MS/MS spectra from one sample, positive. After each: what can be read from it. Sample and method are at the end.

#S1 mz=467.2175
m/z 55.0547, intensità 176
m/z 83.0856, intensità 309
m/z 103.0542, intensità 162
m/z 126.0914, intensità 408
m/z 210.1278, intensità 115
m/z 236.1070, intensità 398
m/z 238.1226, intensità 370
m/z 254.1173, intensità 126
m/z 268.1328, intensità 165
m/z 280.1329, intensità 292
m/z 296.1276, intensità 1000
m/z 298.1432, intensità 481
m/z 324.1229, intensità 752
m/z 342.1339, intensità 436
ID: Composition C26H31N2O6+; not identified further. Estimated probability 0.95. Retention time: 266 s.
Annotated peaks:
- m/z 55.0547 C4H7+
- m/z 83.0856 C6H11+
- m/z 103.0542 C8H7+
- m/z 126.0914 C7H12NO+
- m/z 210.1278 C15H16N+
- m/z 236.1070 C16H14NO+
- m/z 238.1226 C16H16NO+
- m/z 254.1173 C16H16NO2+
- m/z 268.1328 C17H18NO2+
- m/z 280.1329 C18H18NO2+
- m/z 296.1276 C18H18NO3+
- m/z 298.1432 C18H20NO3+
- m/z 324.1229 C19H18NO4+
- m/z 342.1339 C19H20NO5+

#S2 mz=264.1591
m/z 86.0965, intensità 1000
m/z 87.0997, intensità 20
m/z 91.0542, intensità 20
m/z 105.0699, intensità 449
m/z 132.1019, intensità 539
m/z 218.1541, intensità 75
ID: C15H22NO3+; most likely C15H21NO3 as [M+H]+. No structure assigned. Likely class: Carboxylic acids and derivatives. Estimated probability 0.99. Retention time: 263 s.
Annotated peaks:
- m/z 86.0965 C5H12N+
- m/z 105.0699 C8H9+
- m/z 132.1019 C6H14NO2+
- m/z 218.1541 C14H20NO+ (loss of CH2O2)

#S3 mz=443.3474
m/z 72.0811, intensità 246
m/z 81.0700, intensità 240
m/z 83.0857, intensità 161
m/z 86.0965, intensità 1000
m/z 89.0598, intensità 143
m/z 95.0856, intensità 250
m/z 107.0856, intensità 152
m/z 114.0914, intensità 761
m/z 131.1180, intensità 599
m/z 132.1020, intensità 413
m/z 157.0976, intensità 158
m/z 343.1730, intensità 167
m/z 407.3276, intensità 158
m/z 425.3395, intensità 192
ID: C24H47N2O5+; most likely C24H46N2O5 as [M+H]+. No structure assigned. Estimated probability 0.87. Retention time: 287 s.
Annotated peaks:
- m/z 72.0811 C4H10N+
- m/z 81.0700 C6H9+
- m/z 83.0857 C6H11+
- m/z 86.0965 C5H12N+
- m/z 95.0856 C7H11+
- m/z 107.0856 C8H11+
- m/z 114.0914 C6H12NO+
- m/z 131.1180 C6H15N2O+
- m/z 132.1020 C6H14NO2+
- m/z 157.0976 C7H13N2O2+
- m/z 407.3276 C24H43N2O3+ (loss of 2 H2O)

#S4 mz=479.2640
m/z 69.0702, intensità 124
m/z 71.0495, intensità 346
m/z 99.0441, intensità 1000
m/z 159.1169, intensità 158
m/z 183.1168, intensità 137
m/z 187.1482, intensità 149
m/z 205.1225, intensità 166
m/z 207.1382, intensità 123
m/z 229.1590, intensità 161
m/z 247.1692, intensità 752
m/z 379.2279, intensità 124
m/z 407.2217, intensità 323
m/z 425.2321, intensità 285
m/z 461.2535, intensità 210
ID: Composition C26H39O8+; not identified further. Estimated probability 0.99. Retention time: 238 s.
Annotated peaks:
- m/z 69.0702 C5H9+
- m/z 71.0495 C4H7O+
- m/z 99.0441 C5H7O2+
- m/z 159.1169 C12H15+
- m/z 183.1168 C14H15+
- m/z 187.1482 C14H19+
- m/z 205.1225 C13H17O2+
- m/z 207.1382 C13H19O2+
- m/z 229.1590 C16H21O+
- m/z 247.1692 C16H23O2+
- m/z 379.2279 C25H31O3+
- m/z 407.2217 C26H31O4+ (loss of H8O4)
- m/z 425.2321 C26H33O5+ (loss of 3 H2O)
- m/z 461.2535 C26H37O7+ (loss of H2O)

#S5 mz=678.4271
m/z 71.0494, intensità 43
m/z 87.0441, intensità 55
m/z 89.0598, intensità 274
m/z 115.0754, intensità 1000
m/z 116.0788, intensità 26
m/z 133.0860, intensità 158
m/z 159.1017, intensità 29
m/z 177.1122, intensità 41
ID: C30H64NO15+; most likely C30H60O15 as [M+NH4]+. No structure assigned. Estimated probability 0.99. Retention time: 241 s.
Candidates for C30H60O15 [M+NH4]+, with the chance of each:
- CCCC(=O)OCCOCCOCCOCCOCCOCCOCCOCCOCCOCCOCCOCCOCCO (in silico) 14%
- C=COCCOCCOCCOCCOCCOCCOCCOCCOCCOCCOCCOCCOCCOCCO 11%
- CC(C)C(=O)OCCOCCOCCOCCOCCOCCOCCOCCOCCOCCOCCOCCOCCO (in silico) 4%
- none of these 71%
Annotated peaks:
- m/z 71.0494 C4H7O+
- m/z 87.0441 C4H7O2+
- m/z 89.0598 C4H9O2+
- m/z 115.0754 C6H11O2+
- m/z 177.1122 C8H17O4+

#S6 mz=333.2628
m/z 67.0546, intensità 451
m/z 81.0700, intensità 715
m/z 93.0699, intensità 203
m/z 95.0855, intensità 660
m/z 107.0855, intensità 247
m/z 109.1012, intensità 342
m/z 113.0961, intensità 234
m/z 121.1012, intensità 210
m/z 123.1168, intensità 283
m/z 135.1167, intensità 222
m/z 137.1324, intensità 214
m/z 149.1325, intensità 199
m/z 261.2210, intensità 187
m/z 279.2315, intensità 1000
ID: C18H37O5+; most likely C18H36O5 as [M+H]+. No structure assigned. Estimated probability 0.99. Retention time: 275 s.
Candidates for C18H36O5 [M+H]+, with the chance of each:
- CCCCCC(O)C(O)CC(O)CCCCCCCCC(=O)O (in silico) 5%
- 9,10,13-trihydroxystearic acid, CCCCCC(O)CCC(O)C(O)CCCCCCCC(=O)O 4%
- 9,12,13-trihydroxyoctadecanoic acid, CCCCCC(O)C(O)CCC(O)CCCCCCCC(=O)O (in silico) 3%
- none of these 88%
Annotated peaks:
- m/z 67.0546 C5H7+
- m/z 81.0700 C6H9+
- m/z 93.0699 C7H9+
- m/z 95.0855 C7H11+
- m/z 107.0855 C8H11+
- m/z 109.1012 C8H13+
- m/z 113.0961 C7H13O+
- m/z 121.1012 C9H13+
- m/z 123.1168 C9H15+
- m/z 135.1167 C10H15+
- m/z 137.1324 C10H17+
- m/z 149.1325 C11H17+
- m/z 261.2210 C18H29O+ (loss of H8O4)
- m/z 279.2315 C18H31O2+ (loss of 3 H2O)

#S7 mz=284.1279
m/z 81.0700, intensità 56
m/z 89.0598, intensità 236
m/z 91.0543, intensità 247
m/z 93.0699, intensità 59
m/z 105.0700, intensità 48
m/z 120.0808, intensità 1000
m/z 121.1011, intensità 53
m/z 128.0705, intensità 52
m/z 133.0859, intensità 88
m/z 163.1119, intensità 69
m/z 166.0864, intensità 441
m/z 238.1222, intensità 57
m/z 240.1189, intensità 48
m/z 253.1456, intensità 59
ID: C17H17NO3, [M+H]+: O=C(Cc1ccccc1)NC(Cc1ccccc1)C(=O)O or an isomer (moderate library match). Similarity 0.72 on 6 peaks. Retention time: 258 s.
Annotated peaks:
- m/z 91.0543 C7H7+
- m/z 93.0699 C7H9+
- m/z 120.0808 C8H10N+
- m/z 166.0864 C9H12NO2+
- m/z 238.1222 C16H16NO+ (loss of CH2O2)

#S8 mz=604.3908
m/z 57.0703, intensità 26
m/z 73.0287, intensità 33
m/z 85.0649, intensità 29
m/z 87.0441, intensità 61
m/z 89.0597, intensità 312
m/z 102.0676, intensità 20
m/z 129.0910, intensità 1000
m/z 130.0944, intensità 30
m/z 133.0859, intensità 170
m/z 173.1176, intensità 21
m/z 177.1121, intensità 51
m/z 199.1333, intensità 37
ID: C27H58NO13+; most likely C27H54O13 as [M+NH4]+. No structure assigned. Estimated probability 0.97. Retention time: 255 s.
Candidates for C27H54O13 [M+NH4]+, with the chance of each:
- CCC(C)C(=O)OCCOCCOCCOCCOCCOCCOCCOCCOCCOCCOCCO 23%
- CC(C)CC(=O)OCCOCCOCCOCCOCCOCCOCCOCCOCCOCCOCCO (in silico) 6%
- CCCCC(=O)OCCOCCOCCOCCOCCOCCOCCOCCOCCOCCOCCO (in silico) 5%
- none of these 66%
Annotated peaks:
- m/z 87.0441 C4H7O2+
- m/z 89.0597 C4H9O2+
- m/z 129.0910 C7H13O2+
- m/z 177.1121 C8H17O4+

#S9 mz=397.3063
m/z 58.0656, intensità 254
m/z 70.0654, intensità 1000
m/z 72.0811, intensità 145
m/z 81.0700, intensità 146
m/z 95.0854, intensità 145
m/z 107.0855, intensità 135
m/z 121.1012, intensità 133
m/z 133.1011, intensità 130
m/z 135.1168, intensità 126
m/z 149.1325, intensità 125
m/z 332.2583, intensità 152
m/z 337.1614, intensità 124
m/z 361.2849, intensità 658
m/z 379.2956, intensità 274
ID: C22H41N2O4+; most likely C22H40N2O4 as [M+H]+. No structure assigned. Estimated probability 0.74. Retention time: 274 s.
Annotated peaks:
- m/z 58.0656 C3H8N+
- m/z 70.0654 C4H8N+
- m/z 72.0811 C4H10N+
- m/z 81.0700 C6H9+
- m/z 95.0854 C7H11+
- m/z 107.0855 C8H11+
- m/z 121.1012 C9H13+
- m/z 135.1168 C10H15+
- m/z 149.1325 C11H17+
- m/z 332.2583 C21H34NO2+ (loss of CH7NO2)
- m/z 361.2849 C22H37N2O2+ (loss of 2 H2O)
- m/z 379.2956 C22H39N2O3+ (loss of H2O)

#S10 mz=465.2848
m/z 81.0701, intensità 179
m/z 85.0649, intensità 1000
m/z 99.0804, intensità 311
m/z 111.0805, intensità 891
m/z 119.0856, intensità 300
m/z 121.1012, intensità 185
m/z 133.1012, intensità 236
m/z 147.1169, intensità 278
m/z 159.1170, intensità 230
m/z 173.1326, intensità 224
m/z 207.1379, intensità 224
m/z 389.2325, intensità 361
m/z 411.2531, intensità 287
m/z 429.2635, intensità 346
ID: Composition C26H41O7+; not identified further. Estimated probability 0.99. Retention time: 238 s.
Annotated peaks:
- m/z 81.0701 C6H9+
- m/z 85.0649 C5H9O+
- m/z 99.0804 C6H11O+
- m/z 111.0805 C7H11O+
- m/z 119.0856 C9H11+
- m/z 121.1012 C9H13+
- m/z 147.1169 C11H15+
- m/z 159.1170 C12H15+
- m/z 173.1326 C13H17+
- m/z 207.1379 C13H19O2+
- m/z 389.2325 C23H33O5+ (loss of C3H8O2)
- m/z 411.2531 C26H35O4+ (loss of 3 H2O)
- m/z 429.2635 C26H37O5+ (loss of 2 H2O)

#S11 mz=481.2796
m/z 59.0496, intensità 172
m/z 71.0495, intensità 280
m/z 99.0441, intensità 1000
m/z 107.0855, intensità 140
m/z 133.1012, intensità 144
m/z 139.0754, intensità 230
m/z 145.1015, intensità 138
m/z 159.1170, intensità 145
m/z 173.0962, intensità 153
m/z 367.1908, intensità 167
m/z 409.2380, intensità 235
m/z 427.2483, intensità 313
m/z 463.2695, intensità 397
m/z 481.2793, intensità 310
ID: Ion formula probably C26H41O8+. Estimated probability 0.84. Retention time: 244 s.
Annotated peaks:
- m/z 59.0496 C3H7O+
- m/z 71.0495 C4H7O+
- m/z 99.0441 C5H7O2+
- m/z 107.0855 C8H11+
- m/z 139.0754 C8H11O2+
- m/z 145.1015 C11H13+
- m/z 159.1170 C12H15+
- m/z 173.0962 C12H13O+
- m/z 367.1908 C23H27O4+
- m/z 409.2380 C26H33O4+ (loss of H8O4)
- m/z 427.2483 C26H35O5+ (loss of 3 H2O)
- m/z 463.2695 C26H39O7+ (loss of H2O)
- m/z 481.2793 precursor

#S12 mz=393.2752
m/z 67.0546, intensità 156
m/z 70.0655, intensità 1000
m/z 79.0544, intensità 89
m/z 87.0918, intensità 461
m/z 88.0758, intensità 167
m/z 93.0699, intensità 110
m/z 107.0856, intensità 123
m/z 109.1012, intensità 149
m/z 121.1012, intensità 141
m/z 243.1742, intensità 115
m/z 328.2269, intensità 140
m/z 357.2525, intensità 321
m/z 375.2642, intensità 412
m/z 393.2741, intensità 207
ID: C22H37N2O4+; most likely C22H36N2O4 as [M+H]+. No structure assigned. Estimated probability 0.85. Retention time: 270 s.
Annotated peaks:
- m/z 67.0546 C5H7+
- m/z 70.0655 C4H8N+
- m/z 79.0544 C6H7+
- m/z 87.0918 C4H11N2+
- m/z 88.0758 C4H10NO+
- m/z 93.0699 C7H9+
- m/z 107.0856 C8H11+
- m/z 109.1012 C8H13+
- m/z 121.1012 C9H13+
- m/z 243.1742 C17H23O+
- m/z 328.2269 C21H30NO2+ (loss of CH7NO2)
- m/z 357.2525 C22H33N2O2+ (loss of 2 H2O)
- m/z 375.2642 C22H35N2O3+ (loss of H2O)
- m/z 393.2741 precursor

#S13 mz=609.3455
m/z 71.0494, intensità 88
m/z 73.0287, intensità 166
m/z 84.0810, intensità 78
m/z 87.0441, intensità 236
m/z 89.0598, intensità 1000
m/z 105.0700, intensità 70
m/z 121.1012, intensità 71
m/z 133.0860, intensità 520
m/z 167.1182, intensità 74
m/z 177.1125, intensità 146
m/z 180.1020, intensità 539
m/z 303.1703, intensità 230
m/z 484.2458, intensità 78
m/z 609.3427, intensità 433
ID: C27H54NaO13+; most likely C27H54O13 as [M+Na]+. No structure assigned. Another ion of the same compound would help confirm this. Estimated probability 0.91. Retention time: 256 s.
Annotated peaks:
- m/z 71.0494 C4H7O+
- m/z 73.0287 C3H5O2+
- m/z 87.0441 C4H7O2+
- m/z 89.0598 C4H9O2+
- m/z 105.0700 C8H9+
- m/z 121.1012 C9H13+
- m/z 177.1125 C8H17O4+
- m/z 609.3427 precursor

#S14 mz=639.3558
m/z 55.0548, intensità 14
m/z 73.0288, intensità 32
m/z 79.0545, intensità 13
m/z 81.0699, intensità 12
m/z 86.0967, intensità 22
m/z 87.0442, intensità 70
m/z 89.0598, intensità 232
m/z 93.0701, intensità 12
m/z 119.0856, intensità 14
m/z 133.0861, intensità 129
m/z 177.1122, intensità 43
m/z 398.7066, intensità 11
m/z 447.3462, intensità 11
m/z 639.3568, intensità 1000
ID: C28H56NaO14+; most likely C28H56O14 as [M+Na]+. No structure assigned. Another ion of the same compound would help confirm this. Estimated probability 0.91. Retention time: 238 s.
Annotated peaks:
- m/z 55.0548 C4H7+
- m/z 73.0288 C3H5O2+
- m/z 79.0545 C6H7+
- m/z 81.0699 C6H9+
- m/z 87.0442 C4H7O2+
- m/z 89.0598 C4H9O2+
- m/z 93.0701 C7H9+
- m/z 119.0856 C9H11+
- m/z 177.1122 C8H17O4+
- m/z 639.3568 precursor

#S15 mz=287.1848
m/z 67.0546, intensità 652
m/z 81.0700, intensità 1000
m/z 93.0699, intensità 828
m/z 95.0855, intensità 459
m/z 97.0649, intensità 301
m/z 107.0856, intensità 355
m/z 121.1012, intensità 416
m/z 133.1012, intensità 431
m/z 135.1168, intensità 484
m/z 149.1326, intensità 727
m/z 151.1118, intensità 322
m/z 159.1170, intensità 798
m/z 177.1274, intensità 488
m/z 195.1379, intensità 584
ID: Composition C15H27O5+; not identified further. Estimated probability 0.97. Retention time: 259 s.
Annotated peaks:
- m/z 67.0546 C5H7+
- m/z 81.0700 C6H9+
- m/z 93.0699 C7H9+
- m/z 95.0855 C7H11+
- m/z 97.0649 C6H9O+
- m/z 107.0856 C8H11+
- m/z 121.1012 C9H13+
- m/z 135.1168 C10H15+
- m/z 149.1326 C11H17+
- m/z 151.1118 C10H15O+
- m/z 159.1170 C12H15+
- m/z 177.1274 C12H17O+
- m/z 195.1379 C12H19O2+ (loss of C3H8O3)

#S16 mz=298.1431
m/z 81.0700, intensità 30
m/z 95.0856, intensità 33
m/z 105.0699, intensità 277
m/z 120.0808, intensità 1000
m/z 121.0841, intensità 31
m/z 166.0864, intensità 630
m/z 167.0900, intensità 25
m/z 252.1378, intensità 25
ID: Composition C18H20NO3+; not identified further. Likely class: Carboxylic acids and derivatives. Possibly formed in the source. Estimated probability 1.00. Retention time: 275 s.
Annotated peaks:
- m/z 105.0699 C8H9+
- m/z 120.0808 C8H10N+
- m/z 166.0864 C9H12NO2+

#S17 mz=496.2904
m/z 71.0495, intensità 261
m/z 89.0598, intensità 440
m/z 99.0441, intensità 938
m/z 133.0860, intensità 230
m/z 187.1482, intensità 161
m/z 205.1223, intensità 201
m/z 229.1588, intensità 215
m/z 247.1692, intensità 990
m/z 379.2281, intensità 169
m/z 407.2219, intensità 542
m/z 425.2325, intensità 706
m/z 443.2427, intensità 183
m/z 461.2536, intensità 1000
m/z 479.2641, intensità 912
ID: C26H42NO8+; most likely C26H38O8 as [M+NH4]+. No structure assigned. Estimated probability 0.96. Retention time: 238 s.
Annotated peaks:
- m/z 71.0495 C4H7O+
- m/z 89.0598 C4H9O2+
- m/z 99.0441 C5H7O2+
- m/z 187.1482 C14H19+
- m/z 205.1223 C13H17O2+
- m/z 229.1588 C16H21O+
- m/z 247.1692 C16H23O2+
- m/z 379.2281 C25H31O3+
- m/z 407.2219 C26H31O4+ (loss of H11NO4)
- m/z 425.2325 C26H33O5+ (loss of H9NO3)
- m/z 443.2427 C26H35O6+ (loss of 2 H2O + NH3)
- m/z 461.2536 C26H37O7+ (loss of H2O + NH3)
- m/z 479.2641 C26H39O8+ (loss of NH3)

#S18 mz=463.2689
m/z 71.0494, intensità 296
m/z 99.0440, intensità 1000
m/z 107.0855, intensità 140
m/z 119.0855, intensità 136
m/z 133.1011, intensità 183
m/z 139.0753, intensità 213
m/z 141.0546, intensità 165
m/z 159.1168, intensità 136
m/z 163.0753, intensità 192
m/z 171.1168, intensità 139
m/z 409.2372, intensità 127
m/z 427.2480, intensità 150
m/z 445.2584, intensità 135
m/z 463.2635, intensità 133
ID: Composition C26H39O7+; not identified further. Estimated probability 1.00. Retention time: 243 s.
Annotated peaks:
- m/z 71.0494 C4H7O+
- m/z 99.0440 C5H7O2+
- m/z 107.0855 C8H11+
- m/z 119.0855 C9H11+
- m/z 139.0753 C8H11O2+
- m/z 141.0546 C7H9O3+
- m/z 159.1168 C12H15+
- m/z 163.0753 C10H11O2+
- m/z 171.1168 C13H15+
- m/z 409.2372 C26H33O4+ (loss of 3 H2O)
- m/z 427.2480 C26H35O5+ (loss of 2 H2O)
- m/z 445.2584 C26H37O6+ (loss of H2O)
- m/z 463.2635 precursor

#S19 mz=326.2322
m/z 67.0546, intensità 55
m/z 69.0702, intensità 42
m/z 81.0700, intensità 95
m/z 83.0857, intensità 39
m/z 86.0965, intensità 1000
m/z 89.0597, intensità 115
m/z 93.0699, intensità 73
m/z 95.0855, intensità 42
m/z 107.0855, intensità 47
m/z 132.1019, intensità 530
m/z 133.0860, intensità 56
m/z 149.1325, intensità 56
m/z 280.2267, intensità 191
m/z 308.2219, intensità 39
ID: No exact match. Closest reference: 3-hydroxylauroyl leucine, CCCCCCCCCC(O)CC(=O)NC(CC(C)C)C(=O)O ([M+H-H2O]+ 312.2533), shifted by +13.9793 (+O -H2). (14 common, 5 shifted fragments) That gives C18H32NO4+. Reads as CH2 oxidized to a carbonyl. The scaffold is a hypothesis. Retention time: 286 s.
Annotated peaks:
- m/z 67.0546 C5H7+
- m/z 69.0702 C5H9+
- m/z 81.0700 C6H9+
- m/z 83.0857 C6H11+
- m/z 86.0965 C5H12N+
- m/z 93.0699 C7H9+
- m/z 95.0855 C7H11+
- m/z 107.0855 C8H11+
- m/z 132.1019 C6H14NO2+
- m/z 280.2267 C17H30NO2+ (loss of CH2O2)
- m/z 308.2219 C18H30NO3+ (loss of H2O)

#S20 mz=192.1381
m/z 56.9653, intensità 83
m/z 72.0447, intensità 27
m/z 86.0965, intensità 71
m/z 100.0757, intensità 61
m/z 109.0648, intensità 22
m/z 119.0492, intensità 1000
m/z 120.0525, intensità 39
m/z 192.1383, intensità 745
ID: Level 2: DEET | C12H17NO | [M+H]+ | CCN(CC)C(=O)c1cccc(C)c1. Belongs to Benzenoids > Benzene and substituted derivatives. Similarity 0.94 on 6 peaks. Retention time: 264 s.
Annotated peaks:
- m/z 72.0447 C3H6NO+
- m/z 100.0757 C5H10NO+ (loss of C7H8)
- m/z 109.0648 C7H9O+ (loss of C5H9N)
- m/z 119.0492 C8H7O+ (loss of C4H11N)
- m/z 192.1383 precursor

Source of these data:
Species: Homo sapiens
Instrument: Q Exactive
Study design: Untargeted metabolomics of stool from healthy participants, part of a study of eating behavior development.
Material: stool
Method: C18 RP-UHPLC, Q Exactive, positive mode
Clinical group: healthy
Extract: ethanol-water (9:1)
Study: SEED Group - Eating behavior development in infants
